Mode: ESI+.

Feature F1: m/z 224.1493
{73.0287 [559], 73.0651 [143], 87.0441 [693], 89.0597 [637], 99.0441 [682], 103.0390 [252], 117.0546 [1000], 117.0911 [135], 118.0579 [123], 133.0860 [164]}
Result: Likely formula C9H18O5 ([M+NH4]+, ion C9H22NO5+). RT 39 s.
Assigned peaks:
73.0287 C3H5O2+
73.0651 C4H9O+
87.0441 C4H7O2+
89.0597 C4H9O2+
99.0441 C5H7O2+
103.0390 C4H7O3+
117.0546 C5H9O3+
117.0911 C6H13O2+

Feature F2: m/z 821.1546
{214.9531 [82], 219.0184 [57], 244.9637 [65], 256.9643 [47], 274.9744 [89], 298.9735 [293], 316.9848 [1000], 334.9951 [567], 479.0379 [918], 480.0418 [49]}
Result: Unknown. RT 27 s.

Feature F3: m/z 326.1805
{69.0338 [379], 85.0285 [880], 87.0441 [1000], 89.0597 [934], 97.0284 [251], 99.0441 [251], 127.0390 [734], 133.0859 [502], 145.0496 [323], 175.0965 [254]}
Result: Likely formula C13H24O8 ([M+NH4]+, ion C13H28NO8+). RT 83 s.
Assigned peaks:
69.0338 C4H5O+
85.0285 C4H5O2+
87.0441 C4H7O2+
89.0597 C4H9O2+
97.0284 C5H5O2+
99.0441 C5H7O2+
127.0390 C6H7O3+
145.0496 C6H9O4+
175.0965 C8H15O4+

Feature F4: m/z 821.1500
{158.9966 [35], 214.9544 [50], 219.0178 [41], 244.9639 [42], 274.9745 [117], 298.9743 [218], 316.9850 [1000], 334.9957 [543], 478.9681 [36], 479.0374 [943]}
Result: Unassigned. RT 51 s.

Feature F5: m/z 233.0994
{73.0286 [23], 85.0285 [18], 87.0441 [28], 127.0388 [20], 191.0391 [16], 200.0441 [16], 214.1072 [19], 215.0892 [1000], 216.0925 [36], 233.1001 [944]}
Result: Likely formula C8H18O6 ([M+Na]+, ion C8H18NaO6+). RT 37 s.
Assigned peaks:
215.0892 C8H16NaO5+
233.1001 precursor

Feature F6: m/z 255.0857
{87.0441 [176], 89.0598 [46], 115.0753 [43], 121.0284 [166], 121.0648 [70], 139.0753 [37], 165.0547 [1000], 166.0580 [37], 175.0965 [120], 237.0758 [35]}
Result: Likely formula C12H14O6 ([M+H]+, ion C12H15O6+). RT 88 s.
Assigned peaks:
87.0441 C4H7O2+
89.0598 C4H9O2+
115.0753 C6H11O2+
121.0284 C7H5O2+
121.0648 C8H9O+
165.0547 C9H9O3+

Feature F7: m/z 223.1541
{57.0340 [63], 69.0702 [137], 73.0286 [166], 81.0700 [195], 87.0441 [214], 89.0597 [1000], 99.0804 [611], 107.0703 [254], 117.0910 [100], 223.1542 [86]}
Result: Likely formula C10H22O5 ([M+H]+, ion C10H23O5+). Class: Organooxygen compounds. RT 87 s.
Assigned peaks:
57.0340 C3H5O+
69.0702 C5H9+
73.0286 C3H5O2+
81.0700 C6H9+
87.0441 C4H7O2+
89.0597 C4H9O2+
99.0804 C6H11O+
107.0703 C4H11O3+
117.0910 C6H13O2+
223.1542 precursor
Structure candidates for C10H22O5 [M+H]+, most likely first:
0.45 2-ethyl-2-[2-(2-hydroxyethoxy)ethoxymethyl]propane-1,3-diol, CCC(CO)(CO)COCCOCCO
0.55 something else

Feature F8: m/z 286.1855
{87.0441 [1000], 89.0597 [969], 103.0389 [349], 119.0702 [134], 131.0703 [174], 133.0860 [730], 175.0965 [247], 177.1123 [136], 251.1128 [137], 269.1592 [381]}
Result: Likely formula C11H24O7 ([M+NH4]+, ion C11H28NO7+). RT 38 s.
Assigned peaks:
87.0441 C4H7O2+
89.0597 C4H9O2+
103.0389 C4H7O3+
119.0702 C5H11O3+
131.0703 C6H11O3+
175.0965 C8H15O4+
177.1123 C8H17O4+
269.1592 C11H25O7+

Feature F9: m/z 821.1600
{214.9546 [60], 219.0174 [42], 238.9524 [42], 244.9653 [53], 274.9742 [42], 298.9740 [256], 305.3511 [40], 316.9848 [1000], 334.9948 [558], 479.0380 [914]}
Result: No annotation. RT 76 s.

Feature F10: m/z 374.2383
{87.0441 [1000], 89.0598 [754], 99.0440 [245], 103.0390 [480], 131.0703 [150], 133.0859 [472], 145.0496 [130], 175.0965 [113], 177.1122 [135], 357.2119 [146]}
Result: Likely formula C15H32O9 ([M+NH4]+, ion C15H36NO9+). Class: Glycerolipids. RT 97 s.
Assigned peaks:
87.0441 C4H7O2+
89.0598 C4H9O2+
99.0440 C5H7O2+
103.0390 C4H7O3+
131.0703 C6H11O3+
145.0496 C6H9O4+
175.0965 C8H15O4+
177.1122 C8H17O4+
357.2119 C15H33O9+

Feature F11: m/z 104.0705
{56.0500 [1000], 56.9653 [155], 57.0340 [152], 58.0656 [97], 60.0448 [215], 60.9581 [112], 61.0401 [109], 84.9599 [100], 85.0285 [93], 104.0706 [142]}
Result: Likely formula C4H9NO2 ([M+H]+, ion C4H10NO2+). RT 73 s.
Assigned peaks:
56.0500 C3H6N+
57.0340 C3H5O+
58.0656 C3H8N+
60.0448 C2H6NO+
104.0706 precursor

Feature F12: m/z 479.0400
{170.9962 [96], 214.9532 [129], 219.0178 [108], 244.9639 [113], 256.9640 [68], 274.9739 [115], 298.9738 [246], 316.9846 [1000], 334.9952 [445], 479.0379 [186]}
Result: No confident match or formula. RT 42 s.

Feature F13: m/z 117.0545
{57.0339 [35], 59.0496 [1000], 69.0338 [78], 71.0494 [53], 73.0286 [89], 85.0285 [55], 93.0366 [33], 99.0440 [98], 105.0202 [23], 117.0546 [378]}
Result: Ion formula C5H9O3+; adduct and structure open. RT 27 s.
Assigned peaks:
59.0496 C3H7O+
69.0338 C4H5O+
71.0494 C4H7O+
73.0286 C3H5O2+
85.0285 C4H5O2+
99.0440 C5H7O2+
117.0546 precursor

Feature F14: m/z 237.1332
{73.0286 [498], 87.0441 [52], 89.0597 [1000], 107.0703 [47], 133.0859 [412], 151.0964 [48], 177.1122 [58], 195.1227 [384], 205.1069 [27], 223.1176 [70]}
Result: Likely formula C10H20O6 ([M+H]+, ion C10H21O6+). RT 71 s.
Assigned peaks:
73.0286 C3H5O2+
87.0441 C4H7O2+
89.0597 C4H9O2+
107.0703 C4H11O3+
151.0964 C6H15O4+
177.1122 C8H17O4+
195.1227 C8H19O5+
223.1176 C9H19O6+

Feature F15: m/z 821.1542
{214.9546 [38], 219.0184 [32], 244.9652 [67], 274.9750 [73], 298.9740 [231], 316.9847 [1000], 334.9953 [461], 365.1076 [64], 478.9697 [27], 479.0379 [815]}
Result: Not annotated. RT 41 s.

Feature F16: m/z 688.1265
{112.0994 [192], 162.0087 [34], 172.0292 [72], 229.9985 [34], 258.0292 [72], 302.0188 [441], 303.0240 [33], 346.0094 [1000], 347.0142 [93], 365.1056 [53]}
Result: Not annotated. RT 22 s.

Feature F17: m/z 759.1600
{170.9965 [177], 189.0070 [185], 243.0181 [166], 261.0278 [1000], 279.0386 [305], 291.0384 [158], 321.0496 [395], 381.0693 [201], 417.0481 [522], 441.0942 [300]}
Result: Unassigned. RT 43 s.

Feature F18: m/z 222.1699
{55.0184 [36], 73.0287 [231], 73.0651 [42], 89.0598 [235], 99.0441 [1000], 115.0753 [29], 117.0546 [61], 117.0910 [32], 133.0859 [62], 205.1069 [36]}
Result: Likely formula C10H20O4 ([M+NH4]+, ion C10H24NO4+). RT 59 s.
Assigned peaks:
73.0287 C3H5O2+
73.0651 C4H9O+
89.0598 C4H9O2+
99.0441 C5H7O2+
117.0546 C5H9O3+

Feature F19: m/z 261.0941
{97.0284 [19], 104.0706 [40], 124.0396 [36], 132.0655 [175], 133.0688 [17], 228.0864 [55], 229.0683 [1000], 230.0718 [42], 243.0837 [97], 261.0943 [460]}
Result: Likely formula C9H18O7 ([M+Na]+, ion C9H18NaO7+). RT 43 s.
Assigned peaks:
229.0683 C8H14NaO6+
243.0837 C9H16NaO6+
261.0943 precursor

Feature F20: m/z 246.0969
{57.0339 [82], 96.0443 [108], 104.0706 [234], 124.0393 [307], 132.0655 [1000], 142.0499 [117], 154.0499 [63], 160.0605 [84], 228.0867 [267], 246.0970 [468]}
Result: Ion formula C10H16NO6+; adduct and structure open. RT 24 s.
Assigned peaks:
57.0339 C3H5O+
96.0443 C5H6NO+
104.0706 C4H10NO2+
124.0393 C6H6NO2+
132.0655 C5H10NO3+
142.0499 C6H8NO3+
154.0499 C7H8NO3+
160.0605 C6H10NO4+
228.0867 C10H14NO5+
246.0970 precursor

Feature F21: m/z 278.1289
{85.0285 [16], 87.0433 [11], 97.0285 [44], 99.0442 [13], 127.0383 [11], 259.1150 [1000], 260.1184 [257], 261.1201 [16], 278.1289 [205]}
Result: Unassigned. RT 67 s.

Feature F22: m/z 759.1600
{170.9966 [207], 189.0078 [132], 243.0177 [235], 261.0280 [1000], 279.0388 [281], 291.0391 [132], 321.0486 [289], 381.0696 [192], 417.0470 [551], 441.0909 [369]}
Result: Unassigned. RT 31 s.

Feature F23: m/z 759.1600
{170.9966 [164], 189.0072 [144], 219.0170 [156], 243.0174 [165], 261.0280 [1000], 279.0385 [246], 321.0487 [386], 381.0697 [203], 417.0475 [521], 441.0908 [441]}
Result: Unknown. RT 54 s.

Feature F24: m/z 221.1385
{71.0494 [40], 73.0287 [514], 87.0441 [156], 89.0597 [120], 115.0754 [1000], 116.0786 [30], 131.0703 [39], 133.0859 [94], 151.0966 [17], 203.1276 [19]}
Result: Ion formula C10H21O5+; adduct and structure open. RT 93 s.
Assigned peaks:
71.0494 C4H7O+
73.0287 C3H5O2+
87.0441 C4H7O2+
89.0597 C4H9O2+
115.0754 C6H11O2+

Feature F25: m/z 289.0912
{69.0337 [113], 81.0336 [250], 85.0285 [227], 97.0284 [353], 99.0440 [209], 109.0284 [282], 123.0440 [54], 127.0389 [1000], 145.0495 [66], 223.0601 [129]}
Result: Ion formula C12H17O8+; adduct and structure open. RT 21 s.
Assigned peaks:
69.0337 C4H5O+
81.0336 C5H5O+
85.0285 C4H5O2+
97.0284 C5H5O2+
99.0440 C5H7O2+
109.0284 C6H5O2+
123.0440 C7H7O2+
127.0389 C6H7O3+
145.0495 C6H9O4+
223.0601 C11H11O5+

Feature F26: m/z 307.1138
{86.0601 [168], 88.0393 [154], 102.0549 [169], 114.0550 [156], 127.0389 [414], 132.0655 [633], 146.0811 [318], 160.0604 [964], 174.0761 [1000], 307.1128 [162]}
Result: Likely formula C11H18N2O8 ([M+H]+, ion C11H19N2O8+). Class: Carboxylic acids and derivatives. RT 23 s.
Assigned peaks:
86.0601 C4H8NO+
88.0393 C3H6NO2+
102.0549 C4H8NO2+
114.0550 C5H8NO2+
127.0389 C6H7O3+
132.0655 C5H10NO3+
146.0811 C6H12NO3+
160.0604 C6H10NO4+
174.0761 C7H12NO4+
307.1128 precursor
Structure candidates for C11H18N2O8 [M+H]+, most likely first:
0.14 CC(C(=O)O)N(CCN(CC(=O)O)CC(=O)O)CC(=O)O
0.04 COC(=O)CN(CCN(CC(=O)O)CC(=O)O)CC(=O)O (in silico)
0.03 CC(CN(CC(=O)O)CC(=O)O)N(CC(=O)O)CC(=O)O
0.79 something else

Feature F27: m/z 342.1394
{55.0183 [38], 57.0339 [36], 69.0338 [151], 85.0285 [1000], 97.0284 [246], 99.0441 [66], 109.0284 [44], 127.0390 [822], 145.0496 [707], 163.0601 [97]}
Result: Likely formula C12H20O10 ([M+NH4]+, ion C12H24NO10+). RT 21 s.
Assigned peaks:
69.0338 C4H5O+
85.0285 C4H5O2+
97.0284 C5H5O2+
99.0441 C5H7O2+
109.0284 C6H5O2+
127.0390 C6H7O3+
145.0496 C6H9O4+
163.0601 C6H11O5+
Structure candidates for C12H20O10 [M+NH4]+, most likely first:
0.11 bis-fructose 2',1:2,1'-dianhydride, OCC1OC2(COC3(CO2)OC(CO)C(O)C3O)C(O)C1O
0.10 OCC1OC(O)C(O)C(O)C1OC1OC2COC(C2O)C1O
0.10 OCC1OC2OCC3(OCC(O)C(O)C3O)OC2C(O)C1O
0.10 OCC1OC2OC3C(OC(CO)C(O)C3O)OC2C(O)C1O
0.09 OCC1OC2OCC3(OC(CO)C(O)C3O)OC2C(O)C1O
0.50 something else

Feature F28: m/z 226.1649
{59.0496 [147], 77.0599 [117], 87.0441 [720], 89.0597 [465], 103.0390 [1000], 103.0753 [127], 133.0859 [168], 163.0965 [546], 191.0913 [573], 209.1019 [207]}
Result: Likely formula C9H20O5 ([M+NH4]+, ion C9H24NO5+). RT 25 s.
Assigned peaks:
59.0496 C3H7O+
77.0599 C3H9O2+
87.0441 C4H7O2+
89.0597 C4H9O2+
103.0390 C4H7O3+
103.0753 C5H11O2+
163.0965 C7H15O4+
Structure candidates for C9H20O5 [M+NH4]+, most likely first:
0.27 COCCOCCOCCOCCO
0.14 1,1-dimethoxy-2-[2-(2-methoxyethoxy)ethoxy]ethane, COCCOCCOCC(OC)OC
0.03 3-[2-[2-(2-hydroxyethoxy)ethoxy]ethoxy]propan-1-ol, OCCCOCCOCCOCCO (in silico)
0.56 something else

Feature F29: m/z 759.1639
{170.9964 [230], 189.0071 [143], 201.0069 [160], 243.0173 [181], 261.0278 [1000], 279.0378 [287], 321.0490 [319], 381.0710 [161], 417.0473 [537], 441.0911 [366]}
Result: Unknown. RT 74 s.

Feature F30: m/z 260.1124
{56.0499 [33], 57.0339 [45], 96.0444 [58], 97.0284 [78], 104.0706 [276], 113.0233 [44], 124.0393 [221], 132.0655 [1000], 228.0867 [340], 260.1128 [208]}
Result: Tentative composition C11H18NO6+. RT 32 s.
Assigned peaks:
57.0339 C3H5O+
96.0444 C5H6NO+
97.0284 C5H5O2+
104.0706 C4H10NO2+
113.0233 C5H5O3+
124.0393 C6H6NO2+
132.0655 C5H10NO3+
228.0867 C10H14NO5+
260.1128 precursor

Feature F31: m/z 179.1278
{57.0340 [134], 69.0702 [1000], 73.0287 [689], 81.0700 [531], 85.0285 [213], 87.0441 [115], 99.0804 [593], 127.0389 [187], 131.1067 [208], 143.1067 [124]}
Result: Likely formula C8H18O4 ([M+H]+, ion C8H19O4+). RT 46 s.
Assigned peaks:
57.0340 C3H5O+
69.0702 C5H9+
73.0287 C3H5O2+
81.0700 C6H9+
85.0285 C4H5O2+
87.0441 C4H7O2+
99.0804 C6H11O+
131.1067 C7H15O2+
143.1067 C8H15O2+
Structure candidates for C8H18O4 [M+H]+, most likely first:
0.12 2-ethyl-2-(2-hydroxyethoxymethyl)propane-1,3-diol, CCC(CO)(CO)COCCO
0.88 something else

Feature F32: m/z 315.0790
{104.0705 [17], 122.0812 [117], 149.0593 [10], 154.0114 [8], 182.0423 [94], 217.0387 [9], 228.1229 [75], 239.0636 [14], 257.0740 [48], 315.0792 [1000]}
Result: EDTA, O=C(O)CN(CCN(CC(=O)O)CC(=O)O)CC(=O)O; C10H16N2O8, [M+Na]+. No standard was run. Class: Carboxylic acids and derivatives. RT 29 s.
Assigned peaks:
104.0705 C4H10NO2+
122.0812 C4H12NO3+
149.0593 C9H9O2+
154.0114 C4H5NNaO4+
182.0423 C6H9NNaO4+
239.0636 C8H12N2NaO5+
257.0740 C8H14N2NaO6+
315.0792 precursor
Structure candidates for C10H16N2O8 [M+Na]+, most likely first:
0.93 EDTA, O=C(O)CN(CCN(CC(=O)O)CC(=O)O)CC(=O)O
0.07 something else

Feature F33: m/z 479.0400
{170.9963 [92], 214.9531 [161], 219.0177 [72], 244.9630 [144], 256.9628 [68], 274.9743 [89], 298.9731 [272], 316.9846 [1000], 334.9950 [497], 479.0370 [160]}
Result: No confident match or formula. RT 56 s.

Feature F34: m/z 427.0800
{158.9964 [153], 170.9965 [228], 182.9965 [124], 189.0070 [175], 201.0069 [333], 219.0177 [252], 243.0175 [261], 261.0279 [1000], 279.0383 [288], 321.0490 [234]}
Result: Unknown. RT 51 s.

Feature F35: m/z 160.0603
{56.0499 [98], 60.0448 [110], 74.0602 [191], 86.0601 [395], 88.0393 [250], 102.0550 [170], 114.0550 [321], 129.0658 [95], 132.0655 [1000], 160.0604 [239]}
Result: Ion formula C6H10NO4+; adduct and structure open. May be an in-source fragment. RT 23 s.
Assigned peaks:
56.0499 C3H6N+
60.0448 C2H6NO+
74.0602 C3H8NO+
86.0601 C4H8NO+
88.0393 C3H6NO2+
102.0550 C4H8NO2+
114.0550 C5H8NO2+
132.0655 C5H10NO3+
160.0604 precursor

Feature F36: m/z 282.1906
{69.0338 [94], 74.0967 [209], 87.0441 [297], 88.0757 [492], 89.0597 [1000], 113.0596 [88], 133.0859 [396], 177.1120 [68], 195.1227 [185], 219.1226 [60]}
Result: Ion formula C12H28NO6+; adduct and structure open. This ion alone may not settle the call. RT 31 s.
Assigned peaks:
69.0338 C4H5O+
74.0967 C4H12N+
87.0441 C4H7O2+
88.0757 C4H10NO+
89.0597 C4H9O2+
113.0596 C6H9O2+
177.1120 C8H17O4+
195.1227 C8H19O5+
219.1226 C10H19O5+

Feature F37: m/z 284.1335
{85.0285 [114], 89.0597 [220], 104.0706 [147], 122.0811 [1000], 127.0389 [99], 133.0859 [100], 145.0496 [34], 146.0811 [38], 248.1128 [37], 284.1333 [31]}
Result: Tentative composition C10H22NO8+. RT 20 s.
Assigned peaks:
85.0285 C4H5O2+
89.0597 C4H9O2+
104.0706 C4H10NO2+
122.0811 C4H12NO3+
127.0389 C6H7O3+
284.1333 precursor

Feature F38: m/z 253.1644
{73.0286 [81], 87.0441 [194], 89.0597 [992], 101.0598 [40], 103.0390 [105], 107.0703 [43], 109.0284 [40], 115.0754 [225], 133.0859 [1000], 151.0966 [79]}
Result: Likely formula C11H24O6 ([M+H]+, ion C11H25O6+). Class: Organooxygen compounds. RT 92 s.
Assigned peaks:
73.0286 C3H5O2+
87.0441 C4H7O2+
89.0597 C4H9O2+
101.0598 C5H9O2+
103.0390 C4H7O3+
107.0703 C4H11O3+
115.0754 C6H11O2+
151.0966 C6H15O4+
Structure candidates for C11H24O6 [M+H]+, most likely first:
0.06 OCCCOCCOCCOCCOCCO (in silico)
0.04 CC(O)COCCOCCOCCOCCO
0.03 2,5,8,11,14-Pentaoxahexadecan-16-ol, COCCOCCOCCOCCOCCO
0.87 something else

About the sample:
Source given for the study: environmental samples
Mass spectrometer: Q Exactive
Preparation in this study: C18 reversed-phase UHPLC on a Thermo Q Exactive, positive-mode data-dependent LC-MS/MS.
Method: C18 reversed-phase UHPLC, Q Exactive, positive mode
Data set: EMP 500 Metabolomics
Tags: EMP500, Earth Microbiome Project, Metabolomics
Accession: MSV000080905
